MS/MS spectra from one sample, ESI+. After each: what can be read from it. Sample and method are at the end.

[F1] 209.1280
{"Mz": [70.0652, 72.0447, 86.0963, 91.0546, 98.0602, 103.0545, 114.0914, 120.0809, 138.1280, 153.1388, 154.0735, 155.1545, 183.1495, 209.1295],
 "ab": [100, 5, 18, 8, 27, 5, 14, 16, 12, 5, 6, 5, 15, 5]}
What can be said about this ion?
Ion formula C11H17N2O2+; adduct and structure open. Likely class: Carboxylic acids and derivatives. Eluted at 5.2 min.
Assigned peaks: 209.1295 C11H17N2O2+ (precursor); 153.1388 C9H17N2+ (loss of C2O2); 138.1280 C9H16N+ (loss of C2HNO2); 120.0809 C8H10N+ (loss of C3H7NO2); 114.0914 C6H12NO+ (loss of C5H5NO); 103.0545 C8H7+; 98.0602 C5H8NO+; 91.0546 C7H7+; 86.0963 C5H12N+; 72.0447 C3H6NO+; 70.0652 C4H8N+

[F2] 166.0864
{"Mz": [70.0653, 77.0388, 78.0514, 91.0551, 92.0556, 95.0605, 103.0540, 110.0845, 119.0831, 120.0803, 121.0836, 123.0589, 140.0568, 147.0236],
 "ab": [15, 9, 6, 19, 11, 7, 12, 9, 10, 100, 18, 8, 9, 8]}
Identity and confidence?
Ion formula C9H12NO2+; adduct and structure open. Possibly formed in the source. Eluted at 5.2 min.
Assigned peaks: 120.0803 C8H10N+ (loss of CH2O2); 103.0540 C8H7+ (loss of CH5NO2); 91.0551 C7H7+ (loss of C2H5NO2); 77.0388 C6H5+ (loss of C3H7NO2); 70.0653 C4H8N+ (loss of C5H4O2)

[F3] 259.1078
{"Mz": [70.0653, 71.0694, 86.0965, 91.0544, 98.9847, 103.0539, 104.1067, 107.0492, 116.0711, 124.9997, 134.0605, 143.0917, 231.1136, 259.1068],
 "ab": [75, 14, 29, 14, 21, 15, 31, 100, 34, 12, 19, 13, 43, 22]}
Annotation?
C14H15N2O3+; most likely C14H14N2O3 as [M+H]+. No structure assigned. Likely class: Carboxylic acids and derivatives. Eluted at 5.2 min.
Assigned peaks: 259.1068 C14H15N2O3+ (precursor); 231.1136 C13H15N2O2+ (loss of CO); 134.0605 C8H8NO+; 116.0711 C5H10NO2+; 107.0492 C7H7O+; 103.0539 C8H7+; 91.0544 C7H7+; 70.0653 C4H8N+
Candidates for C14H14N2O3 [M+H]+, with the chance of each: O=C1NC(=Cc2ccc(O)cc2)C(=O)N2CCCC12 (in silico), p=0.19; something else, p=0.81

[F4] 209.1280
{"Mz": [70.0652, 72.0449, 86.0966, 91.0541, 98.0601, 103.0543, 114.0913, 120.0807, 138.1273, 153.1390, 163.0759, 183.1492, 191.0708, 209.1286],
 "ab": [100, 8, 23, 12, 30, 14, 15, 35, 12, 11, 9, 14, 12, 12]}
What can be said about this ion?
Ion formula C11H17N2O2+; adduct and structure open. Eluted at 5.2 min.
Assigned peaks: 209.1286 C11H17N2O2+ (precursor); 163.0759 C10H11O2+ (loss of CH6N2); 153.1390 C9H17N2+ (loss of C2O2); 138.1273 C9H16N+ (loss of C2HNO2); 120.0807 C8H10N+ (loss of C3H7NO2); 114.0913 C6H12NO+ (loss of C5H5NO); 103.0543 C8H7+; 98.0601 C5H8NO+; 91.0541 C7H7+; 86.0966 C5H12N+; 72.0449 C3H6NO+; 70.0652 C4H8N+

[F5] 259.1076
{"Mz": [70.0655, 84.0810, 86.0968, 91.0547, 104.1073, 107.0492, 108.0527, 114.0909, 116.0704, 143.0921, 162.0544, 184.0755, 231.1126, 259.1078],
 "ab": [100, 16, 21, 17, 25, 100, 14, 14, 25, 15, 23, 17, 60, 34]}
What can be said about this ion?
C14H15N2O3+; most likely C14H14N2O3 as [M+H]+. No structure assigned. Likely class: Carboxylic acids and derivatives. Eluted at 5.2 min.
Assigned peaks: 259.1078 C14H15N2O3+ (precursor); 231.1126 C13H15N2O2+ (loss of CO); 184.0755 C12H10NO+ (loss of C2H5NO2); 162.0544 C9H8NO2+ (loss of C5H7NO); 116.0704 C5H10NO2+; 107.0492 C7H7O+; 91.0547 C7H7+; 84.0810 C5H10N+; 70.0655 C4H8N+
Candidates for C14H14N2O3 [M+H]+, with the chance of each: O=C1NC(=Cc2ccc(O)cc2)C(=O)N2CCCC12 (in silico), p=0.19; something else, p=0.81

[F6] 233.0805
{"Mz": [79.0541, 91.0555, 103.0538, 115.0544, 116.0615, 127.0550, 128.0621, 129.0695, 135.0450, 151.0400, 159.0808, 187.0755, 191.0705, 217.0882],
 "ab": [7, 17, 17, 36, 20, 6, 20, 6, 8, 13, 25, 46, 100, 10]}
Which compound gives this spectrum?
C13H13O4+; most likely C13H12O4 as [M+H]+. No structure assigned. Eluted at 5.8 min.
Assigned peaks: 191.0705 C11H11O3+ (loss of C2H2O); 187.0755 C12H11O2+ (loss of CH2O2); 159.0808 C11H11O+ (loss of C2H2O3); 151.0400 C8H7O3+ (loss of C5H6O); 135.0450 C8H7O2+ (loss of C5H6O2); 129.0695 C10H9+; 128.0621 C10H8+•; 127.0550 C10H7+; 116.0615 C9H8+•; 115.0544 C9H7+; 103.0538 C8H7+; 79.0541 C6H7+

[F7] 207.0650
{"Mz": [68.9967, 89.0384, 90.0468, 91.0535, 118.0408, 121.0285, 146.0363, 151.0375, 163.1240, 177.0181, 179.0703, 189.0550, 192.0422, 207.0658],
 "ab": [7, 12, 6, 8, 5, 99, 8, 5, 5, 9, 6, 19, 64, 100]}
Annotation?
C11H11O4+; most likely C11H10O4 as [M+H]+. No structure assigned. Eluted at 5.8 min.
Assigned peaks: 207.0658 C11H11O4+ (precursor); 192.0422 C10H8O4+•; 189.0550 C11H9O3+ (loss of H2O); 179.0703 C10H11O3+ (loss of CO); 177.0181 C9H5O4+ (loss of C2H6); 121.0285 C7H5O2+ (loss of C4H6O2); 91.0535 C7H7+; 89.0384 C7H5+; 68.9967 C3HO2+

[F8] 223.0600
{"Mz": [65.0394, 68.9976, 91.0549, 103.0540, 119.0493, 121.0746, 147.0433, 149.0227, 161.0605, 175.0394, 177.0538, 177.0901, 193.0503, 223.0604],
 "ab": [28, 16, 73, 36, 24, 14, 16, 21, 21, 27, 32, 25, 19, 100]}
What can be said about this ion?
C11H11O5+ fits the precursor and fragments; [M+H]+ of C11H10O5. Structure not assigned. Eluted at 5.9 min.
Assigned peaks: 223.0604 C11H11O5+ (precursor); 193.0503 C10H9O4+ (loss of CH2O); 177.0538 C10H9O3+ (loss of CH2O2); 175.0394 C10H7O3+ (loss of CH4O2); 161.0605 C10H9O2+ (loss of CH2O3); 149.0227 C8H5O3+ (loss of C3H6O2); 147.0433 C9H7O2+ (loss of C2H4O3); 119.0493 C8H7O+; 103.0540 C8H7+; 91.0549 C7H7+; 68.9976 C3HO2+; 65.0394 C5H5+

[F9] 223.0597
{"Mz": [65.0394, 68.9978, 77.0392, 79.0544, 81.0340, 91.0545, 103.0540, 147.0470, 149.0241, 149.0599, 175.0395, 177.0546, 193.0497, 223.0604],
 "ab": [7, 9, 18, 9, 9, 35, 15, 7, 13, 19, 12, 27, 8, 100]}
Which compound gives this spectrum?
Formula C11H10O5 ([M+H]+), rings plus double bonds: 7. No structure assigned. Eluted at 5.9 min.
Assigned peaks: 223.0604 C11H11O5+ (precursor); 193.0497 C10H9O4+ (loss of CH2O); 177.0546 C10H9O3+ (loss of CH2O2); 175.0395 C10H7O3+ (loss of CH4O2); 149.0599 C9H9O2+ (loss of C2H2O3); 149.0241 C8H5O3+ (loss of C3H6O2); 103.0540 C8H7+; 91.0545 C7H7+; 81.0340 C5H5O+; 79.0544 C6H7+; 77.0392 C6H5+; 68.9978 C3HO2+; 65.0394 C5H5+

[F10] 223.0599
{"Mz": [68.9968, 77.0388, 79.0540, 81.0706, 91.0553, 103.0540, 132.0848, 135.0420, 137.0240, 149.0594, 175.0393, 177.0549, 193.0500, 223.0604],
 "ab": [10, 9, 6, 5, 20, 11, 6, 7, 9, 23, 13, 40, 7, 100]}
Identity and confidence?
C11H11O5+; most likely C11H10O5 as [M+H]+. No structure assigned. Eluted at 5.9 min.
Assigned peaks: 223.0604 C11H11O5+ (precursor); 193.0500 C10H9O4+ (loss of CH2O); 177.0549 C10H9O3+ (loss of CH2O2); 175.0393 C10H7O3+ (loss of CH4O2); 149.0594 C9H9O2+ (loss of C2H2O3); 137.0240 C7H5O3+ (loss of C4H6O2); 103.0540 C8H7+; 79.0540 C6H7+; 77.0388 C6H5+; 68.9968 C3HO2+

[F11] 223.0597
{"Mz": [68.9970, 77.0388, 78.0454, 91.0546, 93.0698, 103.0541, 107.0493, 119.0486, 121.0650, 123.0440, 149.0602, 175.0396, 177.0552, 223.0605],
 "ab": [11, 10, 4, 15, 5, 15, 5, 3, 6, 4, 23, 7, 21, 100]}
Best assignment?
C11H11O5+; most likely C11H10O5 as [M+H]+. No structure assigned. Eluted at 5.9 min.
Assigned peaks: 223.0605 C11H11O5+ (precursor); 177.0552 C10H9O3+ (loss of CH2O2); 175.0396 C10H7O3+ (loss of CH4O2); 149.0602 C9H9O2+ (loss of C2H2O3); 123.0440 C7H7O2+; 121.0650 C8H9O+; 119.0486 C8H7O+; 107.0493 C7H7O+; 103.0541 C8H7+; 93.0698 C7H9+; 91.0546 C7H7+; 78.0454 C6H6+•; 77.0388 C6H5+; 68.9970 C3HO2+

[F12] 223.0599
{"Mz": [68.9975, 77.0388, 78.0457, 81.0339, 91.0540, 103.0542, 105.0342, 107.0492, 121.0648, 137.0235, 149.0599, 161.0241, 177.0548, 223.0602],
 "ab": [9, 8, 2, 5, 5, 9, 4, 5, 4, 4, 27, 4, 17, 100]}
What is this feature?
C11H11O5+; most likely C11H10O5 as [M+H]+. No structure assigned. Eluted at 5.9 min.
Assigned peaks: 223.0602 C11H11O5+ (precursor); 177.0548 C10H9O3+ (loss of CH2O2); 161.0241 C9H5O3+ (loss of C2H6O2); 149.0599 C9H9O2+ (loss of C2H2O3); 137.0235 C7H5O3+ (loss of C4H6O2); 121.0648 C8H9O+; 107.0492 C7H7O+; 105.0342 C7H5O+; 103.0542 C8H7+; 91.0540 C7H7+; 81.0339 C5H5O+; 77.0388 C6H5+; 68.9975 C3HO2+

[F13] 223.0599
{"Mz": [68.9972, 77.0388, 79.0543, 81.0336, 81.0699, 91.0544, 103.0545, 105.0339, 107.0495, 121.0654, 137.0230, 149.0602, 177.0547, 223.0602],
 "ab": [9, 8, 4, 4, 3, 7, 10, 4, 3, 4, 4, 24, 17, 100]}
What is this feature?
C11H11O5+; most likely C11H10O5 as [M+H]+. No structure assigned. Eluted at 6.0 min.
Assigned peaks: 223.0602 C11H11O5+ (precursor); 177.0547 C10H9O3+ (loss of CH2O2); 149.0602 C9H9O2+ (loss of C2H2O3); 137.0230 C7H5O3+ (loss of C4H6O2); 121.0654 C8H9O+; 107.0495 C7H7O+; 105.0339 C7H5O+; 103.0545 C8H7+; 91.0544 C7H7+; 81.0336 C5H5O+; 79.0543 C6H7+; 77.0388 C6H5+; 68.9972 C3HO2+

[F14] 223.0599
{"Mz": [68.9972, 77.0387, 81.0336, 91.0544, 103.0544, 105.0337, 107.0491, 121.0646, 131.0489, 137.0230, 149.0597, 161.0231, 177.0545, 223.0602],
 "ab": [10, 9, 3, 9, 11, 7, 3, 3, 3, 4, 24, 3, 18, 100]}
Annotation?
C11H11O5+; most likely C11H10O5 as [M+H]+. No structure assigned. Eluted at 6.0 min.
Assigned peaks: 223.0602 C11H11O5+ (precursor); 177.0545 C10H9O3+ (loss of CH2O2); 161.0231 C9H5O3+ (loss of C2H6O2); 149.0597 C9H9O2+ (loss of C2H2O3); 137.0230 C7H5O3+ (loss of C4H6O2); 131.0489 C9H7O+ (loss of C2H4O4); 121.0646 C8H9O+; 107.0491 C7H7O+; 105.0337 C7H5O+; 103.0544 C8H7+; 91.0544 C7H7+; 81.0336 C5H5O+; 77.0387 C6H5+; 68.9972 C3HO2+

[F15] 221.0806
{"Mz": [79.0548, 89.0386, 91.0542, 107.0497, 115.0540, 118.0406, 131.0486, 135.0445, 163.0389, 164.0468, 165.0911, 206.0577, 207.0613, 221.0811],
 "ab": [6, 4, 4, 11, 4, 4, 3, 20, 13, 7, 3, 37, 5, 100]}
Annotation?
C12H13O4+; most likely C12H12O4 as [M+H]+. No structure assigned. Eluted at 6.3 min.
Assigned peaks: 221.0811 C12H13O4+ (precursor); 206.0577 C11H10O4+•; 165.0911 C10H13O2+ (loss of C2O2); 164.0468 C9H8O3+•; 163.0389 C9H7O3+ (loss of C3H6O); 135.0445 C8H7O2+ (loss of C4H6O2); 131.0486 C9H7O+ (loss of C3H6O3); 118.0406 C8H6O+•; 115.0540 C9H7+; 107.0497 C7H7O+; 91.0542 C7H7+; 89.0386 C7H5+; 79.0548 C6H7+

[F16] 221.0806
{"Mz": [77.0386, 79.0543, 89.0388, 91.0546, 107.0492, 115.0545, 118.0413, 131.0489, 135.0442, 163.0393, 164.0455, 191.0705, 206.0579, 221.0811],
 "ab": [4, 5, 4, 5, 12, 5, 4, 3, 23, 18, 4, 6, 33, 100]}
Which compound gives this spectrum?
C12H13O4+; most likely C12H12O4 as [M+H]+. No structure assigned. Eluted at 6.3 min.
Assigned peaks: 221.0811 C12H13O4+ (precursor); 206.0579 C11H10O4+•; 191.0705 C11H11O3+ (loss of CH2O); 163.0393 C9H7O3+ (loss of C3H6O); 135.0442 C8H7O2+ (loss of C4H6O2); 131.0489 C9H7O+ (loss of C3H6O3); 118.0413 C8H6O+•; 115.0545 C9H7+; 107.0492 C7H7O+; 91.0546 C7H7+; 89.0388 C7H5+; 79.0543 C6H7+; 77.0386 C6H5+

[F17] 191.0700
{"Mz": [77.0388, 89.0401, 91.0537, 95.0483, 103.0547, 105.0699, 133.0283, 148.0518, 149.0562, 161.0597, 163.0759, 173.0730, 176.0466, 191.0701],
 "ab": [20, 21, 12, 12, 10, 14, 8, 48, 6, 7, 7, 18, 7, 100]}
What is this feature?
Ion formula C11H11O3+; adduct and structure open. Eluted at 6.3 min.
Assigned peaks: 191.0701 C11H11O3+ (precursor); 176.0466 C10H8O3+•; 163.0759 C10H11O2+ (loss of CO); 161.0597 C10H9O2+ (loss of CH2O); 148.0518 C9H8O2+•; 133.0283 C8H5O2+ (loss of C3H6O); 105.0699 C8H9+ (loss of C3H2O3); 103.0547 C8H7+ (loss of C3H4O3); 95.0483 C6H7O+ (loss of C5H4O2); 91.0537 C7H7+; 77.0388 C6H5+

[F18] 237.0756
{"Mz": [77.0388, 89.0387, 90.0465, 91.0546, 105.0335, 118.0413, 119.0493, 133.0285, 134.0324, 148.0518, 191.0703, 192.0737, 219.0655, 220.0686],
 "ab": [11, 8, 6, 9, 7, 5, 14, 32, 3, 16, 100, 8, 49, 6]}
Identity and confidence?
C12H13O5+; most likely C12H12O5 as [M+H]+. No structure assigned. Eluted at 6.3 min.
Assigned peaks: 219.0655 C12H11O4+ (loss of H2O); 191.0703 C11H11O3+ (loss of CH2O2); 148.0518 C9H8O2+•; 133.0285 C8H5O2+; 119.0493 C8H7O+; 105.0335 C7H5O+; 91.0546 C7H7+; 89.0387 C7H5+; 77.0388 C6H5+

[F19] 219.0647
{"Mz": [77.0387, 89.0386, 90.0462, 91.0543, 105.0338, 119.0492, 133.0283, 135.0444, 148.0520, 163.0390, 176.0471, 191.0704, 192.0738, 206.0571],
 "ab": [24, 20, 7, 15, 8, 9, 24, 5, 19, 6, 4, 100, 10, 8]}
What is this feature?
Ion formula C12H11O4+; adduct and structure open. Eluted at 6.4 min.
Assigned peaks: 191.0704 C11H11O3+ (loss of CO); 163.0390 C9H7O3+ (loss of C3H4O); 148.0520 C9H8O2+•; 135.0444 C8H7O2+ (loss of C4H4O2); 133.0283 C8H5O2+ (loss of C4H6O2); 119.0492 C8H7O+; 105.0338 C7H5O+; 91.0543 C7H7+; 89.0386 C7H5+; 77.0387 C6H5+

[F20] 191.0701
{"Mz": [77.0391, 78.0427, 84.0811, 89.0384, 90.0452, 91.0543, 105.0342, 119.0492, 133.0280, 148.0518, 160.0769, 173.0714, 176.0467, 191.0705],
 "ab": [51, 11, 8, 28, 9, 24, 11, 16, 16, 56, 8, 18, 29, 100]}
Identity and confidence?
Formula only (level 4): ion C11H11O3+; adduct uncertain. Possibly an in-source product of F18. Eluted at 6.4 min.
Assigned peaks: 191.0705 C11H11O3+ (precursor); 176.0467 C10H8O3+•; 148.0518 C9H8O2+•; 133.0280 C8H5O2+ (loss of C3H6O); 119.0492 C8H7O+ (loss of C3H4O2); 105.0342 C7H5O+ (loss of C4H6O2); 91.0543 C7H7+; 89.0384 C7H5+; 77.0391 C6H5+

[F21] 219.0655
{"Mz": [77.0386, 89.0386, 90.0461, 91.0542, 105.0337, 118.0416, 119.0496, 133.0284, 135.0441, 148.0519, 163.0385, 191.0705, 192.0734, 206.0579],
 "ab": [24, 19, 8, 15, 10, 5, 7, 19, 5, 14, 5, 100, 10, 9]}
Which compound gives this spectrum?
Ion formula C12H11O4+; adduct and structure open. May be an in-source fragment of F18. Eluted at 6.4 min.
Assigned peaks: 191.0705 C11H11O3+ (loss of CO); 163.0385 C9H7O3+ (loss of C3H4O); 148.0519 C9H8O2+•; 135.0441 C8H7O2+ (loss of C4H4O2); 133.0284 C8H5O2+ (loss of C4H6O2); 119.0496 C8H7O+; 105.0337 C7H5O+; 91.0542 C7H7+; 89.0386 C7H5+; 77.0386 C6H5+

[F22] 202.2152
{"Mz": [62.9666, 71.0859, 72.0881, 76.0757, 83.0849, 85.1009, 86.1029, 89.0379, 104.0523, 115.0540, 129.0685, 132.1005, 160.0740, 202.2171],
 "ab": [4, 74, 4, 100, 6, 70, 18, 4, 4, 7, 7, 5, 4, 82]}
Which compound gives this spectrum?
C12H28NO+; most likely C12H27NO as [M+H]+. No structure assigned. Eluted at 6.5 min.
Assigned peaks: 202.2171 C12H28NO+ (precursor); 85.1009 C6H13+; 83.0849 C6H11+; 76.0757 C3H10NO+; 71.0859 C5H11+

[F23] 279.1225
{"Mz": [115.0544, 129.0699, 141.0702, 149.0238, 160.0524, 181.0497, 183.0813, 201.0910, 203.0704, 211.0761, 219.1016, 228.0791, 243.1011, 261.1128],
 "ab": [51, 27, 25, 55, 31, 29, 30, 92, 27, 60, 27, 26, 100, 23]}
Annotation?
Best formula C15H18O5 as [M+H]+; not identified further. Eluted at 6.5 min.
Assigned peaks: 261.1128 C15H17O4+ (loss of H2O); 243.1011 C15H15O3+ (loss of 2 H2O); 228.0791 C14H12O3+•; 219.1016 C13H15O3+ (loss of C2H4O2); 211.0761 C14H11O2+ (loss of CH8O3); 203.0704 C12H11O3+ (loss of C3H8O2); 201.0910 C13H13O2+ (loss of C2H6O3); 183.0813 C13H11O+ (loss of C2H8O4); 181.0497 C9H9O4+ (loss of C6H10O); 160.0524 C10H8O2+•; 149.0238 C8H5O3+; 141.0702 C11H9+; 129.0699 C10H9+; 115.0544 C9H7+

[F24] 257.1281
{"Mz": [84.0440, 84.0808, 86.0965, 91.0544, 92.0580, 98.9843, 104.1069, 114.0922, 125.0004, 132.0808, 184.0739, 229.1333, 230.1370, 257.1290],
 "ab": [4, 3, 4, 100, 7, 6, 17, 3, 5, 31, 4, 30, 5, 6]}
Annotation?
Ion formula C15H17N2O2+; adduct and structure open. Eluted at 6.5 min.
Assigned peaks: 257.1290 C15H17N2O2+ (precursor); 229.1333 C14H17N2O+ (loss of CO); 132.0808 C9H10N+; 91.0544 C7H7+; 86.0965 C5H12N+; 84.0440 C4H6NO+

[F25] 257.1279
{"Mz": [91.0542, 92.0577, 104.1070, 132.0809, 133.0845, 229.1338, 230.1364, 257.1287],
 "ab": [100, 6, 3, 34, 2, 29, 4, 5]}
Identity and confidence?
Ion formula C15H17N2O2+; adduct and structure open. Eluted at 6.6 min.
Assigned peaks: 257.1287 C15H17N2O2+ (precursor); 229.1338 C14H17N2O+ (loss of CO); 132.0809 C9H10N+; 91.0542 C7H7+

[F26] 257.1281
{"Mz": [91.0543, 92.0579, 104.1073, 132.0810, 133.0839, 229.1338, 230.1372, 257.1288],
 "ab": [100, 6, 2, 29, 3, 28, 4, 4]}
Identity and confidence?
Ion formula C15H17N2O2+; adduct and structure open. Eluted at 6.6 min.
Assigned peaks: 257.1288 C15H17N2O2+ (precursor); 229.1338 C14H17N2O+ (loss of CO); 132.0810 C9H10N+; 91.0543 C7H7+

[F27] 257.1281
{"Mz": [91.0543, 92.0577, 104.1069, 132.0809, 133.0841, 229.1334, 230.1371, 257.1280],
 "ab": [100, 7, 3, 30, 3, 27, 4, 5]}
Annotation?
Ion formula C15H17N2O2+; adduct and structure open. Eluted at 6.6 min.
Assigned peaks: 257.1280 C15H17N2O2+ (precursor); 229.1334 C14H17N2O+ (loss of CO); 132.0809 C9H10N+; 91.0543 C7H7+

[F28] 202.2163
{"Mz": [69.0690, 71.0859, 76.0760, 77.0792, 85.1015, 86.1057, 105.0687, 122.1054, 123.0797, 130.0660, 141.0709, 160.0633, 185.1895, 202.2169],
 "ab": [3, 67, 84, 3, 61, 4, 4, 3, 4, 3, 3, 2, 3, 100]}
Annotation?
C12H28NO+; most likely C12H27NO as [M+H]+. No structure assigned. Eluted at 6.7 min.
Assigned peaks: 202.2169 C12H28NO+ (precursor); 185.1895 C12H25O+ (loss of NH3); 85.1015 C6H13+; 76.0760 C3H10NO+; 71.0859 C5H11+

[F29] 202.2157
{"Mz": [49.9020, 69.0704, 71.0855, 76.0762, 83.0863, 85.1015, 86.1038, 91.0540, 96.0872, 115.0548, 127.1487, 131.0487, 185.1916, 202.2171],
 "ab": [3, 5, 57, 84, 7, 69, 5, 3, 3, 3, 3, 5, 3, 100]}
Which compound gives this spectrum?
C12H28NO+; most likely C12H27NO as [M+H]+. No structure assigned. Eluted at 6.7 min.
Assigned peaks: 202.2171 C12H28NO+ (precursor); 127.1487 C9H19+ (loss of C3H9NO); 85.1015 C6H13+; 83.0863 C6H11+; 76.0762 C3H10NO+; 71.0855 C5H11+; 69.0704 C5H9+

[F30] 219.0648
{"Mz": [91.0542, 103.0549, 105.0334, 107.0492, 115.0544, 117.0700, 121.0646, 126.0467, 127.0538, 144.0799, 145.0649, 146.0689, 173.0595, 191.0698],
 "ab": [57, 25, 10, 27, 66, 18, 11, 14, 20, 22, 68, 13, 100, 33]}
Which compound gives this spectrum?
C12H11O4+; most likely C12H10O4 as [M+H]+. No structure assigned. Eluted at 6.8 min.
Assigned peaks: 191.0698 C11H11O3+ (loss of CO); 173.0595 C11H9O2+ (loss of CH2O2); 145.0649 C10H9O+ (loss of C2H2O3); 127.0538 C10H7+ (loss of C2H4O4); 126.0467 C10H6+•; 121.0646 C8H9O+ (loss of C4H2O3); 117.0700 C9H9+; 115.0544 C9H7+; 107.0492 C7H7O+; 105.0334 C7H5O+; 103.0549 C8H7+; 91.0542 C7H7+
Candidates for C12H10O4 [M+H]+, with the chance of each: Acifran, CC1(c2ccccc2)OC(C(=O)O)=CC1=O, p=0.10; something else, p=0.90

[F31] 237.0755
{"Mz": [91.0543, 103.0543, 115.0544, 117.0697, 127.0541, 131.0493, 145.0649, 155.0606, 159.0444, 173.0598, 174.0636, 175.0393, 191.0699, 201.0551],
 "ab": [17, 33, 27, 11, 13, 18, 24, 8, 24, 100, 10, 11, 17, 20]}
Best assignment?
C12H13O5+; most likely C12H12O5 as [M+H]+. No structure assigned. Eluted at 6.8 min.
Assigned peaks: 201.0551 C12H9O3+ (loss of 2 H2O); 191.0699 C11H11O3+ (loss of CH2O2); 175.0393 C10H7O3+ (loss of C2H6O2); 173.0598 C11H9O2+ (loss of CH2O2 + H2O); 159.0444 C10H7O2+ (loss of C2H6O3); 145.0649 C10H9O+ (loss of C2H4O4); 131.0493 C9H7O+; 127.0541 C10H7+; 117.0697 C9H9+; 115.0544 C9H7+; 103.0543 C8H7+; 91.0543 C7H7+

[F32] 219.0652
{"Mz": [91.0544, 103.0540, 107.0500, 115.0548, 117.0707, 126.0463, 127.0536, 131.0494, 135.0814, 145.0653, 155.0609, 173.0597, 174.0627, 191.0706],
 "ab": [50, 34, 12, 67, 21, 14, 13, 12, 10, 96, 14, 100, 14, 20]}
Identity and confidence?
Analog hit: 4,8-dihydroxy-7-(hydroxymethyl)-6-methoxy-3,4-dihydro-2H-naphthalen-1-one | COc1cc2c(c(O)c1CO)C(=O)CCC2O | [M+H-H2O]+ | delta -2.0157 | -H2. That gives C12H11O4+. Treat the relationship as a lead only. Eluted at 6.8 min.
Assigned peaks: 191.0706 C11H11O3+ (loss of CO); 173.0597 C11H9O2+ (loss of CH2O2); 145.0653 C10H9O+ (loss of C2H2O3); 135.0814 C9H11O+ (loss of C3O3); 131.0494 C9H7O+ (loss of C3H4O3); 127.0536 C10H7+ (loss of C2H4O4); 126.0463 C10H6+•; 117.0707 C9H9+; 115.0548 C9H7+; 107.0500 C7H7O+; 103.0540 C8H7+; 91.0544 C7H7+

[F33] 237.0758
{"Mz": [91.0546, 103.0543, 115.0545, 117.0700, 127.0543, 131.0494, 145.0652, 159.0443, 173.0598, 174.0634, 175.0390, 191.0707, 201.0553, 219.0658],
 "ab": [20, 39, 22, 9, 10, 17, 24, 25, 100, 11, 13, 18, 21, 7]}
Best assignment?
C12H13O5+; most likely C12H12O5 as [M+H]+. No structure assigned. Eluted at 6.8 min.
Assigned peaks: 219.0658 C12H11O4+ (loss of H2O); 201.0553 C12H9O3+ (loss of 2 H2O); 191.0707 C11H11O3+ (loss of CH2O2); 175.0390 C10H7O3+ (loss of C2H6O2); 173.0598 C11H9O2+ (loss of CH2O2 + H2O); 159.0443 C10H7O2+ (loss of C2H6O3); 145.0652 C10H9O+ (loss of C2H4O4); 131.0494 C9H7O+; 127.0543 C10H7+; 117.0700 C9H9+; 115.0545 C9H7+; 103.0543 C8H7+; 91.0546 C7H7+

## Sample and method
Species: Penicillium citrinum
Acquired on: impact II
Preparation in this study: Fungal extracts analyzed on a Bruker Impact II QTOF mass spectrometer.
This injection: material: fungal extract
Study: Set of Amazonian fungal strains part 3
